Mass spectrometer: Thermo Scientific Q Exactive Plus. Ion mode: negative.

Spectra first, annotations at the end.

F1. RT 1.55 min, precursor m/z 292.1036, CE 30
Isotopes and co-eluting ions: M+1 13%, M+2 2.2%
    89.0243 ... 100 = C3H5O3-
    142.0509 ... 14 = C6H8NO3- (loss of C5H10O5)
    83.0138 ... 7 = C4H3O2-
F2. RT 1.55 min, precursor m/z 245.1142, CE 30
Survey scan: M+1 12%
    116.0715 ... 100 = C5H10NO2- (loss of C5H7NO3)
    245.1141 ... 50 = precursor
    227.1036 ... 31 = C10H15N2O4- (loss of H2O)
    128.0352 ... 20 = C5H6NO3- (loss of C5H11NO2)
    183.1136 ... 20 = C9H15N2O2- (loss of CH2O3)
    157.1344 ... 11 = C8H17N2O- (loss of C2O4)
    201.1244 ... 8 = C9H17N2O3- (loss of CO2)
F3. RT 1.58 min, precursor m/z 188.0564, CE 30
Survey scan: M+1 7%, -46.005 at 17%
    88.0402 ... 100 = C3H6NO2- (loss of C4H4O3)
    72.0454 ... 65 = C3H6NO- (loss of C4H4O4)
    144.0664 ... 52 = C6H10NO3- (loss of CO2)
    144.1027 ... 48
    102.0558 ... 44 = C4H8NO2- (loss of C3H2O3)
    188.0564 ... 39 = precursor
    73.0295 ... 28 = C3H5O2- (loss of C4H5NO3)
    115.0037 ... 22 = C4H3O4- (loss of C3H7NO)
    159.8790 ... 21
    114.0195 ... 19 = C4H4NO3- (loss of C3H6O2)
    128.0352 ... 18 = C5H6NO3- (loss of C2H4O2)
    170.0469 ... 16
    141.8681 ... 15
    145.0508 ... 10 = C6H9O4- (loss of HNCO)
    99.9256 ... 10
    116.0348 ... 9 = C4H6NO3- (loss of C3H4O2)
    74.0247 ... 9 = C2H4NO2- (loss of C5H6O3)
    132.9701 ... 7
    100.0771 ... 7 = C5H10NO- (loss of C2O4)
    126.0556 ... 6 = C6H8NO2- (loss of CH2O3)
    116.9285 ... 6
    58.0297 ... 6 = C2H4NO- (loss of C5H6O4)
F4. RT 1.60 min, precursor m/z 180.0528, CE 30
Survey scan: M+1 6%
    180.0525 ... 100 = precursor
    135.0311 ... 54 = C5H3N4O- (loss of CH3NO)
    163.0261 ... 22
    163.0399 ... 9
    137.0467 ... 8 = C5H5N4O- (loss of HNCO)
    165.0289 ... 7 = C5H3N5O2-•
    119.0501 ... 6
    110.0356 ... 4 = C4H4N3O- (loss of C2H2N2O)
    166.0135 ... 4
    122.0237 ... 3
F5. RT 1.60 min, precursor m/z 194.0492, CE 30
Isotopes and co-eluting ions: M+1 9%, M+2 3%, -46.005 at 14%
    194.0491 ... 100 = precursor
    79.9573 ... 13
    106.9805 ... 8 = C2H3O3S- (loss of C4H9NO)
    80.9649 ... 3 = HO3S- (loss of C6H11NO)
    130.0871 ... 3 = C6H12NO2- (loss of O2S)
    94.0291 ... 2 = C5H4NO- (loss of CH8O3S)
    86.0606 ... 2 = C4H8NO- (loss of C2H4O3S)
    105.8501 ... 1
    170.9933 ... 1
F6. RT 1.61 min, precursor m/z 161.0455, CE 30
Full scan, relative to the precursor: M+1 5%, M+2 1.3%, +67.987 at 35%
    161.0456 ... 100 = precursor
    99.0451 ... 71 = C5H7O2- (loss of CH2O3)
    143.0349 ... 67 = C6H7O4- (loss of H2O)
    57.0345 ... 37 = C3H5O- (loss of C3H4O4)
    117.0556 ... 31 = C5H9O3- (loss of CO2)
    71.0503 ... 23 = C4H7O- (loss of C2H2O4)
    101.0243 ... 19 = C4H5O3- (loss of C2H4O2)
    115.0399 ... 18 = C5H7O3- (loss of CH2O2)
    59.0138 ... 18 = C2H3O2- (loss of C4H6O3)
    73.0293 ... 9 = C3H5O2- (loss of C3H4O3)
    70.0376 ... 4
    97.0293 ... 4 = C5H5O2- (loss of CH2O2 + H2O)
    71.0137 ... 4 = C3H3O2- (loss of C3H6O3)
    113.0245 ... 3 = C5H5O3- (loss of CH4O2)
F7. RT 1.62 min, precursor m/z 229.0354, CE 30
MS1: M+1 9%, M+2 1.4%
    123.0451 ... 100 = C7H7O2- (loss of C2H2O5)
    97.0657 ... 80 = C6H9O- (loss of C3O6)
    167.0351 ... 80 = C8H7O4- (loss of CH2O3)
    72.9930 ... 70 = C2HO3- (loss of C7H8O4)
    185.0458 ... 59 = C8H9O5- (loss of CO2)
    186.0226 ... 39
    141.0557 ... 36 = C7H9O3- (loss of C2O4)
    81.0344 ... 31 = C5H5O- (loss of C4H4O6)
    111.0449 ... 28 = C6H7O2- (loss of C3H2O5)
    142.0333 ... 27
    114.0018 ... 17
    229.0347 ... 12 = precursor
    139.0399 ... 11 = C7H7O3- (loss of C2H2O4)
    97.0294 ... 10 = C5H5O2- (loss of C4H4O5)
    211.0237 ... 9 = C9H7O6- (loss of H2O)
    133.0999 ... 9
F8. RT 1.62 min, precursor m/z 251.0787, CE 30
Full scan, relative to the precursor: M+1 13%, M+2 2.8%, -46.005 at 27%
    135.0311 ... 100 = C5H3N4O- (loss of C5H8O3)
    251.0786 ... 70 = precursor
    161.0470 ... 7 = C7H5N4O- (loss of C3H6O3)
    88.0401 ... 4 = C3H6NO2- (loss of C7H5N3O2)
F9. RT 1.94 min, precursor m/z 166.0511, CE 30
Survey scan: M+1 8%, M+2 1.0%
    92.0505 ... 100 = C6H6N- (loss of C2H2O3)
    104.0505 ... 18 = C7H6N- (loss of CH2O3)
    122.0249 ... 7 = C6H4NO2- (loss of C2H4O)
    166.0510 ... 6 = precursor
    138.0562 ... 6 = C7H8NO2- (loss of CO)
F10. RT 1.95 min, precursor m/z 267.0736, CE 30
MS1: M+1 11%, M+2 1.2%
    267.0733 ... 100 = precursor
    151.0260 ... 83 = C5H3N4O2- (loss of C5H8O3)
    177.0416 ... 11 = C7H5N4O2- (loss of C3H6O3)
    150.0182 ... 9
    108.0202 ... 7 = C4H2N3O- (loss of C6H9NO4)
F11. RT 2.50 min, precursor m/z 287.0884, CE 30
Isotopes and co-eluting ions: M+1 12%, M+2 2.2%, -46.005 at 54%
    241.0830 ... 100 = C10H13N2O5- (loss of CH2O2)
    242.0858 ... 5
F12. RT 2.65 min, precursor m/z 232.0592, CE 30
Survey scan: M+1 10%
    164.0715 ... 100 = C9H10NO2- (loss of CHNaO2)
    147.0450 ... 20 = C9H7O2- (loss of CH4NNaO2)
    99.9257 ... 11
    115.9207 ... 7
    187.9420 ... 6
    175.9424 ... 5
    116.9284 ... 4
    72.0091 ... 4 = C2H2NO2- (loss of C8H9NaO2)
F13. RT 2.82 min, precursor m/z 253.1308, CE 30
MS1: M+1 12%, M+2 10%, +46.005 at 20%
    210.1247 ... 100 = C10H16N3O2- (loss of HNCO)
    103.9202 ... 9
    253.1318 ... 6 = precursor
    61.9882 ... 6
F14. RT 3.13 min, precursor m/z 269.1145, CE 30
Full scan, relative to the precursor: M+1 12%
    225.0881 ... 100 = C10H13N2O4- (loss of C2H4O)
    192.0539 ... 58 = C9H8N2O3-•
    269.1144 ... 37 = precursor
    207.0782 ... 15 = C10H11N2O3- (loss of C2H6O2)
    88.0405 ... 5 = C3H6NO2- (loss of C9H11NO3)
    165.0673 ... 5 = C8H9N2O2- (loss of C4H8O3)
    226.0918 ... 5
    208.0853 ... 4
F15. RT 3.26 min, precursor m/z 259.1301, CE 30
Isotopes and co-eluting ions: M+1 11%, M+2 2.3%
    130.0873 ... 100 = C6H12NO2- (loss of C5H7NO3)
    259.1298 ... 54 = precursor
    241.1202 ... 23
    197.1295 ... 15 = C10H17N2O2- (loss of CH2O3)
    128.0351 ... 14 = C5H6NO3- (loss of C6H13NO2)
    171.1502 ... 8 = C9H19N2O- (loss of C2O4)
    146.9384 ... 5
F16. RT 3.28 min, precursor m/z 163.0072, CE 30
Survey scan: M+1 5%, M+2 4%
    90.9859 ... 100 = C2H3O2S- (loss of C3H4O2)
    61.9884 ... 5
F17. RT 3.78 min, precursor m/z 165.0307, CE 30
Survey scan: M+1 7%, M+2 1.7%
    121.0406 ... 100 = C6H5N2O- (loss of CO2)
    165.0304 ... 7 = precursor
F18. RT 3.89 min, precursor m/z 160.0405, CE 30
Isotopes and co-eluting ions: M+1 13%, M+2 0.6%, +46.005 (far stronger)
    160.0404 ... 100 = precursor
    132.0461 ... 11 = C8H6NO- (loss of CO)
    117.0347 ... 5 = C8H5O- (loss of HNCO)
    70.0620 ... 4
    73.0293 ... 4
    61.9884 ... 3
    116.0534 ... 2
F19. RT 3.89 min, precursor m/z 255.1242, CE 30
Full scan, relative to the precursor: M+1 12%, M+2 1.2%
    255.1238 ... 100 = precursor
    183.1390 ... 57 = C11H19O2- (loss of C2O3)
    155.1078 ... 35 = C9H15O2- (loss of C4H4O3)
    165.1288 ... 26 = C11H17O- (loss of C2H2O4)
    83.0501 ... 20 = C5H7O- (loss of C8H12O4)
    99.0814 ... 19 = C6H11O- (loss of C7H8O4)
    97.0657 ... 19 = C6H9O- (loss of C7H10O4)
    111.0814 ... 16 = C7H11O- (loss of C6H8O4)
    228.9483 ... 15
    155.1442 ... 12 = C10H19O- (loss of C3O4)
    163.1132 ... 11 = C11H15O- (loss of C2H4O4)
    85.0660 ... 11 = C5H9O- (loss of C8H10O4)
    98.0371 ... 10
    109.0655 ... 8 = C7H9O- (loss of C6H10O4)
    127.0766 ... 6 = C7H11O2- (loss of C6H8O3)
    123.0813 ... 6 = C8H11O- (loss of C5H8O4)
    193.1234 ... 5 = C12H17O2- (loss of CH2O3)
    228.9276 ... 5
    139.0772 ... 5 = C8H11O2- (loss of C5H8O3)
    95.0500 ... 5 = C6H7O- (loss of C7H12O4)
    71.0498 ... 4 = C4H7O- (loss of C9H12O4)
    111.0448 ... 4 = C6H7O2- (loss of C7H12O3)
F20. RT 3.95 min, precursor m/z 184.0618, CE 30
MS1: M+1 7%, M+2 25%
    184.0614 ... 100 = precursor
    112.0403 ... 82 = C5H6NO2- (loss of C3H4O2)
    124.0404 ... 53 = C6H6NO2- (loss of C2H4O2)
    140.0716 ... 37 = C7H10NO2- (loss of CO2)
    59.0138 ... 27 = C2H3O2- (loss of C6H7NO2)
    71.0137 ... 10 = C3H3O2- (loss of C5H7NO2)
    122.0612 ... 8 = C7H8NO- (loss of CH2O3)
    117.0561 ... 6 = C5H9O3- (loss of C3HNO)
F21. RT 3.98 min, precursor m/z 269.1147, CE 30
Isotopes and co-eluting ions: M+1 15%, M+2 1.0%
    269.1143 ... 100 = precursor
    207.1146 ... 10 = C11H15N2O2- (loss of CH2O3)
    88.0403 ... 10 = C3H6NO2- (loss of C9H11NO3)
    96.0456 ... 9 = C5H6NO- (loss of C7H11NO4)
    225.1251 ... 7 = C11H17N2O3- (loss of CO2)
    210.1011 ... 5 = C10H14N2O3-•
    61.9883 ... 4
    209.0941 ... 3
F22. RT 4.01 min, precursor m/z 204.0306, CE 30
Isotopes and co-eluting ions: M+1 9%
    160.0404 ... 100 = C9H6NO2- (loss of CO2)
    159.0329 ... 9
    204.0305 ... 7 = precursor

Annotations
F1 (292.1036): C11H18NO8-; most likely C11H19NO8 as [M-H]-. No structure assigned.
Ranked candidates for C11H19NO8 [M-H]-: N-Acetylmuramic acid, CC(=O)NC(C=O)C(OC(C)C(=O)O)C(O)C(O)CO (75%); CC(=O)OC1OC(CO)C(O)C(OC(C)C(=O)O)C1N (3%); not listed (22%)
F2 (245.1142): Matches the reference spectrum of Val-Glu. Formula C10H18N2O5, ion [M-H]-, structure CC(C)C(N)C(=O)NC(CCC(=O)O)C(=O)O. Class: Carboxylic acids and derivatives.
F3 (188.0564): Ion formula C7H10NO5-; adduct and structure open.
F4 (180.0528): C6H6N5O2-; most likely C6H7N5O2 as [M-H]-. No structure assigned. Likely class: Imidazopyrimidines.
Ranked candidates for C6H7N5O2 [M-H]-: 2-imino-7-methyl-3H-purine-6,8-diol, Cn1c(=O)[nH]c2[nH]c(N)nc(=O)c21 (22%); 2-amino-9-methyl-1,7-dihydropurine-6,8-dione, Cn1c(=O)[nH]c2c(=O)[nH]c(N)nc21 (19%); 2-amino-3-methyl-7,9-dihydropurine-6,8-dione, Cn1c(N)nc(=O)c2[nH]c(=O)[nH]c21 (8%); Cn1c(=O)[nH]c2c(N)[nH]c(=O)nc21 (8%); 2-amino-4a,5,7,8-tetrahydropteridine-4,6-dione, NC1=NC(=O)C2NC(=O)CNC2=N1 (4%); not listed (39%)
F5 (194.0492): Ion formula C6H12NO4S-; adduct and structure open.
F6 (161.0455): Ion formula C6H9O5-; adduct and structure open.
F7 (229.0354): C9H9O7-; most likely C9H10O7 as [M-H]-. No structure assigned.
F8 (251.0787): Ion formula C10H11N4O4-; adduct and structure open. Likely class: Purine nucleosides.
F9 (166.0511): C8H8NO3-; most likely C8H9NO3 as [M-H]-. No structure assigned.
F10 (267.0736): C10H11N4O5-; most likely C10H12N4O5 as [M-H]-. No structure assigned. Likely class: Purine nucleosides.
Ranked candidates for C10H12N4O5 [M-H]-: O=c1[nH]c(=O)c2ncn(C3CC(O)C(CO)O3)c2[nH]1 (14%); xanthosine, O=c1nc(O)c2c(ncn2C2CC(O)C(CO)O2)[nH]1 (11%); O=c1[nH]c2ncn(C3CC(O)C(CO)O3)c(=O)c2[nH]1 (4%); not listed (71%)
F11 (287.0884): Ion formula C11H15N2O7-; adduct and structure open. Likely class: Pyrimidine nucleosides.
F12 (232.0592): Phenylalanine, NC(Cc1ccccc1)C(=O)O; C9H11NO2, [M-H+HCOONa]-. No standard was run. This ion alone may not settle the call.
F13 (253.1308): C11H17N4O3-; most likely C11H18N4O3 as [M-H]-. No structure assigned.
Ranked candidates for C11H18N4O3 [M-H]-: NC(=O)CN1CCC(NC(=O)C2CCCN2)C1=O (7%); NC(=O)NCCCC1NC(=O)C2CCCN2C1=O (in silico) (3%); not listed (90%)
F14 (269.1145): Tentative composition C12H17N2O5-.
F15 (259.1301): C11H19N2O5-; most likely C11H20N2O5 as [M-H]-. No structure assigned. Likely class: Carboxylic acids and derivatives.
Ranked candidates for C11H20N2O5 [M-H]-: Glu-Leu, CC(C)CC(NC(=O)C(N)CCC(=O)O)C(=O)O (18%); glutamylisoleucine, CCC(C)C(NC(=O)C(N)CCC(=O)O)C(=O)O (11%); not listed (71%)
F16 (163.0072): Ion formula C5H7O4S-; adduct and structure open.
Ranked candidates: Vinyl sulfone, C=CS(=O)(=O)C=C as [M+HCOO]- (21%); danosteine, O=C(O)CCSCC(=O)O as [M-H]- (5%); not listed (74%)
F17 (165.0307): C7H5N2O3-; most likely C7H6N2O3 as [M-H]-. No structure assigned.
F18 (160.0405): Ion formula C9H6NO2-; adduct and structure open.
F19 (255.1242): C13H19O5-; most likely C13H20O5 as [M-H]-. No structure assigned.
F20 (184.0618): Ion formula C8H10NO4-; adduct and structure open.
F21 (269.1147): Ion formula C12H17N2O5-; adduct and structure open.
F22 (204.0306): C10H6NO4-; most likely C10H7NO4 as [M-H]-. No structure assigned.
